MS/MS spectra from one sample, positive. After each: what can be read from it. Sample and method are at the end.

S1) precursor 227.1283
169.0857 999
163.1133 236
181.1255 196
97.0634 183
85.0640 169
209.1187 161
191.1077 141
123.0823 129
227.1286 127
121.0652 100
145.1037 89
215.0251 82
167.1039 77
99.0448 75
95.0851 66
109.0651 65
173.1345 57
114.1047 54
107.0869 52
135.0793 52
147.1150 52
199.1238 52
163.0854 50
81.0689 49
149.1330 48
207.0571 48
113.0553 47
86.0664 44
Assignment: Composition C12H19O4+; not identified further. Retention 169 s.
Annotated peaks: 81.0689 C6H9+ (loss of C6H10O4); 85.0640 C5H9O+ (loss of C7H10O3); 95.0851 C7H11+ (loss of C5H8O4); 99.0448 C5H7O2+ (loss of C7H12O2); 109.0651 C7H9O+ (loss of C5H10O3); 121.0652 C8H9O+ (loss of C4H10O3); 149.1330 C11H17+ (loss of CH2O4); 169.0857 C9H13O3+ (loss of C3H6O); 227.1286 C12H19O4+ precursor

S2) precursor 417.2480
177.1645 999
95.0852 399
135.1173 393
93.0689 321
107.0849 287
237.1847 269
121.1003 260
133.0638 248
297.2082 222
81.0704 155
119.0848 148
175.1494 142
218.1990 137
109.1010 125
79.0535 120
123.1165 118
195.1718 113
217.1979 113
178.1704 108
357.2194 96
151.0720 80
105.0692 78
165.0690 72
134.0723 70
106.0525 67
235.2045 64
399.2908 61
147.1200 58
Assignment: C21H37O8+; most likely C21H36O8 as [M+H]+. No structure assigned. Retention 276 s.
Annotated peaks: 79.0535 C6H7+; 81.0704 C6H9+; 93.0689 C7H9+; 95.0852 C7H11+; 105.0692 C8H9+; 107.0849 C8H11+; 109.1010 C8H13+; 119.0848 C9H11+; 121.1003 C9H13+; 123.1165 C9H15+; 133.0638 C9H9O+; 135.1173 C10H15+; 165.0690 C13H9+; 177.1645 C13H21+; 237.1847 C15H25O2+ (loss of C6H12O6)

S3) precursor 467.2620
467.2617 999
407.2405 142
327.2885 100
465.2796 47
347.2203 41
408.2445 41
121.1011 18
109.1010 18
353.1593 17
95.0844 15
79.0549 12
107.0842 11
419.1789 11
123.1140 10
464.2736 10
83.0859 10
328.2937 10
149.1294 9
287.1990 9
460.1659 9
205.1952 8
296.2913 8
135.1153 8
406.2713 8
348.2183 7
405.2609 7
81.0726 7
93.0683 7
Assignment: C23H40NaO8+; most likely C23H40O8 as [M+Na]+. No structure assigned. Retention 308 s.
Annotated peaks: 79.0549 C6H7+; 83.0859 C6H11+; 109.1010 C8H13+; 121.1011 C9H13+; 205.1952 C15H25+; 287.1990 C17H28NaO2+ (loss of C6H12O6); 327.2885 C20H39O3+ (loss of C3HNaO5); 347.2203 C19H32NaO4+ (loss of C4H8O4); 405.2609 C22H38NaO5+ (loss of CH2O3); 407.2405 C21H36NaO6+ (loss of C2H4O2); 467.2617 C23H40NaO8+ precursor

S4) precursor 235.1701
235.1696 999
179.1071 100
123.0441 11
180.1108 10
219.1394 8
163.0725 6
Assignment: 3,5-Ditert-butyl-4-hydroxybenzaldehyde, CC(C)(C)c1cc(C=O)cc(C(C)(C)C)c1O; C15H22O2, [M+H]+. No standard was run. Retention 288 s.
Annotated peaks: 123.0441 C7H7O2+ (loss of C8H16); 179.1071 C11H15O2+ (piece *c1cc(C=O)cc(C(C)(C)C)c1O); 235.1696 C15H23O2+ precursor
Structure candidates for C15H22O2 [M+H]+, most likely first: 3,5-Ditert-butyl-4-hydroxybenzaldehyde, CC(C)(C)c1cc(C=O)cc(C(C)(C)C)c1O (0.91); 3,5-Di-tert-butylsalicylaldehyde, CC(C)(C)c1cc(C=O)c(O)c(C(C)(C)C)c1 (0.05); other (0.04)

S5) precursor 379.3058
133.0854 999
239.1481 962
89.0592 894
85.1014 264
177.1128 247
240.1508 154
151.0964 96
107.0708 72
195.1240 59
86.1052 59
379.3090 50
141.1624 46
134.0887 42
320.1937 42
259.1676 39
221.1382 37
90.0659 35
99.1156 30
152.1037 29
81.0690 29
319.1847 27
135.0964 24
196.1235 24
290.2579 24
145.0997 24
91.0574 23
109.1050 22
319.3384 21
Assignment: C20H43O6+; most likely C20H42O6 as [M+H]+. No structure assigned. Likely class: Organooxygen compounds. Retention 291 s.
Annotated peaks: 85.1014 C6H13+; 89.0592 C4H9O2+; 107.0708 C4H11O3+; 133.0854 C6H13O3+; 151.0964 C6H15O4+; 177.1128 C8H17O4+; 239.1481 C10H23O6+ (loss of C10H20); 379.3090 C20H43O6+ precursor
Structure candidates for C20H42O6 [M+H]+, most likely first: 2-[2-[2-[2-(2-decoxyethoxy)ethoxy]ethoxy]ethoxy]ethanol, CCCCCCCCCCOCCOCCOCCOCCOCCO (0.43); CCCCCCCCC(C)OCCOCCOCCOCCOCCO (0.17); CCCCCCC(C)CCOCCOCCOCCOCCOCCO (0.04); other (0.36)

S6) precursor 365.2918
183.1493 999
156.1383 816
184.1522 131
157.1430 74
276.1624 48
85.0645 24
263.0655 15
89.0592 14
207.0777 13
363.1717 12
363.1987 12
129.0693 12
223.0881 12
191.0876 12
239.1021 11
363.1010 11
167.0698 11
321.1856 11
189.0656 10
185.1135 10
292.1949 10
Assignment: Composition C20H37N4O2+; not identified further. Retention 173 s.
Annotated peaks: 156.1383 C9H18NO+; 183.1493 C10H19N2O+ (loss of C10H18N2O)

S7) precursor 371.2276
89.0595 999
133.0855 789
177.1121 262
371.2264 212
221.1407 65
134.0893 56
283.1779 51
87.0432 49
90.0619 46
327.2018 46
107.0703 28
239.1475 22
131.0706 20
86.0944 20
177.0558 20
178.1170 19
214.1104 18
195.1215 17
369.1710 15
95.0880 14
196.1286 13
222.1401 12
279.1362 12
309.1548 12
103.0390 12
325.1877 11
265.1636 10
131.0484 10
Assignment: Octaethylene glycol, OCCOCCOCCOCCOCCOCCOCCOCCO; C16H34O9, [M+H]+. No standard was run. Likely class: Organooxygen compounds. Retention 149 s.
Annotated peaks: 87.0432 C4H7O2+; 89.0595 C4H9O2+ (piece *CCOCCO); 133.0855 C6H13O3+ (piece *CCOCCOCCO); 177.1121 C8H17O4+ (piece *CCOCCOCCOCCO); 327.2018 C14H31O8+ (loss of C2H4O); 371.2264 C16H35O9+ precursor
Structure candidates for C16H34O9 [M+H]+, most likely first: Octaethylene glycol, OCCOCCOCCOCCOCCOCCOCCOCCO (0.91); other (0.09)

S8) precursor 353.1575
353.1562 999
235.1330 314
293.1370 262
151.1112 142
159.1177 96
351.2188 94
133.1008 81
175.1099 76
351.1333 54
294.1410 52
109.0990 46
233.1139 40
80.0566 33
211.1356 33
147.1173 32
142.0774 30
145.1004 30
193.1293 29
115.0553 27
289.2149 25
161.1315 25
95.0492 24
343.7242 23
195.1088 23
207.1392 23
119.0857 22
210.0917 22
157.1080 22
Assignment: Composition C16H26NaO7+; not identified further. Retention 199 s.
Annotated peaks: 95.0492 C6H7O+; 119.0857 C9H11+; 133.1008 C10H13+; 145.1004 C11H13+; 147.1173 C11H15+; 151.1112 C10H15O+; 159.1177 C12H15+ (loss of C4H11NaO7); 161.1315 C12H17+ (loss of C4H9NaO7); 175.1099 C10H16NaO+ (loss of C6H10O6); 233.1139 C12H18NaO3+ (loss of C4H8O4); 235.1330 C14H19O3+ (loss of C2H7NaO4); 293.1370 C14H22NaO5+ (loss of C2H4O2); 353.1562 C16H26NaO7+ precursor

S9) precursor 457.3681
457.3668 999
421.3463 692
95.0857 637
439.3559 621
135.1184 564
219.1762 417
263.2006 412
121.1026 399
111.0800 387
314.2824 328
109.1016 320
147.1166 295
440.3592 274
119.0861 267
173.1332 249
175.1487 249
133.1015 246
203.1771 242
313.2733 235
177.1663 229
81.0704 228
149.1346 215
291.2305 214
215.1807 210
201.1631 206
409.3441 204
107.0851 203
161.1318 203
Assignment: Composition C30H49O3+; not identified further. Retention 289 s.
Annotated peaks: 81.0704 C6H9+; 95.0857 C7H11+; 107.0851 C8H11+; 109.1016 C8H13+; 111.0800 C7H11O+; 119.0861 C9H11+; 133.1015 C10H13+; 147.1166 C11H15+; 161.1318 C12H17+; 173.1332 C13H17+; 175.1487 C13H19+; 201.1631 C15H21+; 263.2006 C17H27O2+ (loss of C13H22O); 313.2733 C19H37O3+ (loss of C11H12); 421.3463 C30H45O+ (loss of 2 H2O); 439.3559 C30H47O2+ (loss of H2O); 457.3668 C30H49O3+ precursor

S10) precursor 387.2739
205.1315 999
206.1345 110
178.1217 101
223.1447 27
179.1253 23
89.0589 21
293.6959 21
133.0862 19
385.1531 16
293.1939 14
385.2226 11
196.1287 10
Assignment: Composition C20H36N4NaO2+; not identified further. Retention 173 s.
Annotated peaks: 178.1217 C11H16NO+; 205.1315 C10H18N2NaO+ (loss of C10H18N2O)

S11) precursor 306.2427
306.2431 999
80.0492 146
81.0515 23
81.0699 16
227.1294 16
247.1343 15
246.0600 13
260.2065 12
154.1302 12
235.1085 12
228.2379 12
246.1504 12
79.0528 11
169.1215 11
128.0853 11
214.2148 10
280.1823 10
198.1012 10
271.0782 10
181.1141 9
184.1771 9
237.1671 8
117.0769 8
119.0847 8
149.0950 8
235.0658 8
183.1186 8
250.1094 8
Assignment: Composition C19H32NO2+; not identified further. Retention 193 s.
Annotated peaks: 80.0492 C5H6N+; 81.0699 C6H9+; 119.0847 C9H11+ (loss of C10H21NO2); 169.1215 C10H17O2+ (loss of C9H15N); 306.2431 C19H32NO2+ precursor

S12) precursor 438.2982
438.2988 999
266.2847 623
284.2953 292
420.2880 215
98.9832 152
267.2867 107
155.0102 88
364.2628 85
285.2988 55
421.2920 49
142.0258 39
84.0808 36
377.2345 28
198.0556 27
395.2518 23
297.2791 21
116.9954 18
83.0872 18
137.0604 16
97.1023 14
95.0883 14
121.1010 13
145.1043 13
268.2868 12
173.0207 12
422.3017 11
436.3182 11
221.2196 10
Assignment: Tentative: LPE O-16:1 (C21H44NO6P, [M+H]+). Retention 304 s.
Annotated peaks: 84.0808 C5H10N+; 98.9832 H4O4P+; 142.0258 C2H9NO4P+; 155.0102 C3H8O5P+; 266.2847 C18H36N+ (loss of C3H9O6P); 284.2953 C18H38NO+ (loss of C3H7O5P); 420.2880 C21H43NO5P+ (loss of H2O); 438.2988 C21H45NO6P+ precursor

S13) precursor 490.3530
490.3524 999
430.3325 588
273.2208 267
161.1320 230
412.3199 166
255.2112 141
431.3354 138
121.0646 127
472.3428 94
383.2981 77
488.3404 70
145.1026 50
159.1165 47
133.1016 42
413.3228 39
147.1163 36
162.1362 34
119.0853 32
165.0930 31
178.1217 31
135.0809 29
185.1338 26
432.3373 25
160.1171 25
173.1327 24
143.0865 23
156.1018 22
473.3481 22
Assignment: Composition C29H48NO5+; not identified further. Likely class: Steroids and steroid derivatives. Retention 193 s.
Annotated peaks: 119.0853 C9H11+; 121.0646 C8H9O+; 133.1016 C10H13+; 135.0809 C9H11O+; 147.1163 C11H15+; 159.1165 C12H15+; 161.1320 C12H17+; 173.1327 C13H17+; 178.1217 C11H16NO+; 255.2112 C19H27+; 273.2208 C19H29O+; 412.3199 C27H42NO2+ (loss of C2H6O3); 430.3325 C27H44NO3+ (loss of C2H4O2); 472.3428 C29H46NO4+ (loss of H2O); 490.3524 C29H48NO5+ precursor

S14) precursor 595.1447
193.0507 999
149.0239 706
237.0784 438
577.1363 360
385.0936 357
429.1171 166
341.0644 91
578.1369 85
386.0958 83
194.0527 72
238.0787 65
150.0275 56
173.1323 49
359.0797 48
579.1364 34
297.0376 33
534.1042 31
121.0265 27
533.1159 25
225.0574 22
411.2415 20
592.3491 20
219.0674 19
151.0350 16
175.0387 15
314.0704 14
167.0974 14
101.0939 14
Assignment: Formula only (level 4): C30H17F3N8O3, [M+H]+. Retention 238 s.
Annotated peaks: 149.0239 C8H5O3+; 237.0784 C10H10FN4O2+; 577.1363 C30H16F3N8O2+ (loss of H2O)

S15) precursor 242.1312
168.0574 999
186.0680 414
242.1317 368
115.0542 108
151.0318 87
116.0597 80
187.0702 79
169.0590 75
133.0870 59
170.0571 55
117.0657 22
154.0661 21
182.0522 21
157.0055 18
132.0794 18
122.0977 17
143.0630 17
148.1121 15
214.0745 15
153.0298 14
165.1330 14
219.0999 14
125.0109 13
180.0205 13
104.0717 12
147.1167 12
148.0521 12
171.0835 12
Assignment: threo-Dihydrobupropion, CC(NC(C)(C)C)C(O)c1cccc(Cl)c1; C13H20ClNO, [M+H]+. No standard was run. Likely class: Benzene and substituted derivatives. Retention 168 s.
Annotated peaks: 115.0542 C9H7+ (loss of C4H14ClNO); 168.0574 C9H11ClN+ (loss of C4H10O); 186.0680 C9H13ClNO+ (piece *NC(C)C(O)c1cccc(Cl)c1); 242.1317 C13H21ClNO+ precursor
Structure candidates for C13H20ClNO [M+H]+, most likely first: threo-Dihydrobupropion, CC(NC(C)(C)C)C(O)c1cccc(Cl)c1 (0.93); other (0.07)

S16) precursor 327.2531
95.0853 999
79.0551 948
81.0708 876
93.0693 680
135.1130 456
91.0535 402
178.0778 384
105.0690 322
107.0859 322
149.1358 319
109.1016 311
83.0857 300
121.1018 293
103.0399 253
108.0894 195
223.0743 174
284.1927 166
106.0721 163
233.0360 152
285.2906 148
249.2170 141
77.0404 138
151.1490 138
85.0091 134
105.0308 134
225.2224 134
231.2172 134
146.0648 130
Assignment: Composition C19H35O4+; not identified further. This ion alone may not settle the call. Retention 286 s.
Annotated peaks: 79.0551 C6H7+; 81.0708 C6H9+; 83.0857 C6H11+; 91.0535 C7H7+; 93.0693 C7H9+; 95.0853 C7H11+; 103.0399 C4H7O3+; 105.0690 C8H9+; 107.0859 C8H11+; 109.1016 C8H13+; 121.1018 C9H13+; 151.1490 C11H19+ (loss of C8H16O4)

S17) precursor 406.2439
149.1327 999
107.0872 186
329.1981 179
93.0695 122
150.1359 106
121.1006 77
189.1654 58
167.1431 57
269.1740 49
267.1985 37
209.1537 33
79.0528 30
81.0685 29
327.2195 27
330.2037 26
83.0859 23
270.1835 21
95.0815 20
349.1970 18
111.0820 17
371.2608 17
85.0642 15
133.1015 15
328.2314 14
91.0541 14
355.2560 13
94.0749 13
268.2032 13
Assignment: C19H36NO8+; most likely C19H32O8 as [M+NH4]+. No structure assigned. Likely class: Carboxylic acids and derivatives. Retention 247 s.
Annotated peaks: 93.0695 C7H9+; 121.1006 C9H13+; 149.1327 C11H17+; 167.1431 C11H19O+; 269.1740 C15H25O4+ (loss of C4H11NO4)

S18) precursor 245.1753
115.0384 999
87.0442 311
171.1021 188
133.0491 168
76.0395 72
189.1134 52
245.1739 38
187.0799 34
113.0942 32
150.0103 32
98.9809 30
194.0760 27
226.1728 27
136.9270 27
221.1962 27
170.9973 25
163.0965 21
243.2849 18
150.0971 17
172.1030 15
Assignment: C13H25O4+; most likely C13H24O4 as [M+H]+. No structure assigned. Retention 289 s.
Annotated peaks: 87.0442 C4H7O2+ (loss of C9H18O2); 115.0384 C5H7O3+ (loss of C8H18O); 133.0491 C5H9O4+ (loss of C8H16); 171.1021 C9H15O3+ (loss of C4H10O); 245.1739 C13H25O4+ precursor
Structure candidates for C13H24O4 [M+H]+, most likely first: dibutyl pentanedioate, CCCCOC(=O)CCCC(=O)OCCCC (0.11); bis(2-methylpropyl) pentanedioate, CC(C)COC(=O)CCCC(=O)OCC(C)C (0.09); dibutyl 2-methylbutanedioate, CCCCOC(=O)CC(C)C(=O)OCCCC (0.06); other (0.74)

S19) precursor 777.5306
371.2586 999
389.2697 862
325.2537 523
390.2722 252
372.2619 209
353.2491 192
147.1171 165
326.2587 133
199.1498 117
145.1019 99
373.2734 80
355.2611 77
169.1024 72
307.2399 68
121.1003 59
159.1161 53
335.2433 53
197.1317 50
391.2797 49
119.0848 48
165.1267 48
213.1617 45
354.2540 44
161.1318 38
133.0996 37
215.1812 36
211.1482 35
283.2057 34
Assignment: Composition C48H73O8+; not identified further. Likely class: Steroids and steroid derivatives. Retention 245 s.
Annotated peaks: 119.0848 C9H11+; 121.1003 C9H13+; 145.1019 C11H13+; 147.1171 C11H15+; 159.1161 C12H15+; 165.1267 C11H17O+; 197.1317 C15H17+; 325.2537 C23H33O+; 335.2433 C17H35O6+; 371.2586 C24H35O3+; 373.2734 C24H37O3+; 389.2697 C24H37O4+

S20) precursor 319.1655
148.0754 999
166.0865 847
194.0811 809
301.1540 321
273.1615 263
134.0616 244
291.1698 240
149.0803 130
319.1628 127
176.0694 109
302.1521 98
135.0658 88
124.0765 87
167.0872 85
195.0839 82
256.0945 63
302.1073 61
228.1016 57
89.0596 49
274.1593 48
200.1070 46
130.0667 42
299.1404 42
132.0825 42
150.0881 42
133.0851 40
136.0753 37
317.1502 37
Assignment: C17H23N2O4+; most likely C17H22N2O4 as [M+H]+. No structure assigned. Retention 170 s.
Annotated peaks: 124.0765 C7H10NO+ (loss of C10H13NO3); 148.0754 C9H10NO+ (loss of C8H13NO3); 166.0865 C9H12NO2+ (loss of C8H11NO2); 194.0811 C10H12NO3+ (loss of C7H11NO); 200.1070 C13H14NO+ (loss of C4H9NO3); 228.1016 C14H14NO2+ (loss of C3H9NO2); 291.1698 C16H23N2O3+ (loss of CO); 301.1540 C17H21N2O3+ (loss of H2O); 319.1628 C17H23N2O4+ precursor

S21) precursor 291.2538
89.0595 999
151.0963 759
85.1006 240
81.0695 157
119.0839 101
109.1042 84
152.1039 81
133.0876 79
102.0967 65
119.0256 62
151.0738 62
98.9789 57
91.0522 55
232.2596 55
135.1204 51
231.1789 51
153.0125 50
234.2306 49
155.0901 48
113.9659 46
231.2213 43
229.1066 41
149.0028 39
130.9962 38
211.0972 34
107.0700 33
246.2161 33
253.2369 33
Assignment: C16H35O4+; most likely C16H34O4 as [M+H]+. No structure assigned. Likely class: Organooxygen compounds. Retention 288 s.
Annotated peaks: 81.0695 C6H9+; 85.1006 C6H13+; 151.0963 C6H15O4+ (loss of C10H20)
Structure candidates for C16H34O4 [M+H]+, most likely first: 2-[2-(2-decoxyethoxy)ethoxy]ethanol, CCCCCCCCCCOCCOCCOCCO (0.39); 2-[2-[2-(3-methylnonoxy)ethoxy]ethoxy]ethanol, CCCCCCC(C)CCOCCOCCOCCO (0.06); other (0.55)

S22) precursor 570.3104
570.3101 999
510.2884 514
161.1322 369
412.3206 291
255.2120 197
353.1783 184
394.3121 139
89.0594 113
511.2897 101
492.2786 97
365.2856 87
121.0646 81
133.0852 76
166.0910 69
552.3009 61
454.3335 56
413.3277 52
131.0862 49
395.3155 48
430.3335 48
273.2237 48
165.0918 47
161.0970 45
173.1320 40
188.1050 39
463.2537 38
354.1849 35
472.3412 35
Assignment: C29H48NO8S+; most likely C29H47NO8S as [M+H]+. No structure assigned. Likely class: Steroids and steroid derivatives. Retention 178 s.
Annotated peaks: 121.0646 C8H9O+; 131.0862 C10H11+; 161.0970 C11H13O+; 161.1322 C12H17+; 165.0918 C10H13O2+; 173.1320 C13H17+; 273.2237 C16H33OS+; 353.1783 C19H29O4S+; 412.3206 C27H42NO2+ (loss of C2H6O6S); 413.3277 C24H45O5+ (loss of C5H3NO3S); 454.3335 C26H48NO3S+ (loss of C3O5); 472.3412 C29H46NO4+ (loss of H2O4S); 492.2786 C27H42NO5S+ (loss of C2H6O3); 510.2884 C27H44NO6S+ (loss of C2H4O2); 552.3009 C29H46NO7S+ (loss of H2O); 570.3101 C29H48NO8S+ precursor

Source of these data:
Sample origin: Homo sapiens
Mass spectrometer: maXis
Material: feces (swab extract)
Extract: 90% ethanol
Study: AMG 500 09202016
